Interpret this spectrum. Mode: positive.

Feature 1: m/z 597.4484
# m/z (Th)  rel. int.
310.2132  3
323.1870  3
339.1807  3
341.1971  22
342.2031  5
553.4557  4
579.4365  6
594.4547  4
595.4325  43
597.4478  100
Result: Formula only (level 4): C33H60N2O7, [M+H]+. Eluted at 10.0 min.
Assigned peaks: 597.4478: precursor | 579.4365: C33H59N2O6+ | 553.4557: C32H61N2O5+ | 341.1971: C18H29O6+ | 339.1807: C18H27O6+

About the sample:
Sample origin: Sarcophyton glaucum
MS platform: maXis
Genotype: clade D
Material: soft coral tissue, dried
Extract: dichloromethane-methanol (1:1)
Latitude and longitude as deposited: 7.08 N, 134.26 E
Method: C18 reverse phase, ESI positive, maXis
Study: Sarcophyton coral samples from Palau
Keywords: coral
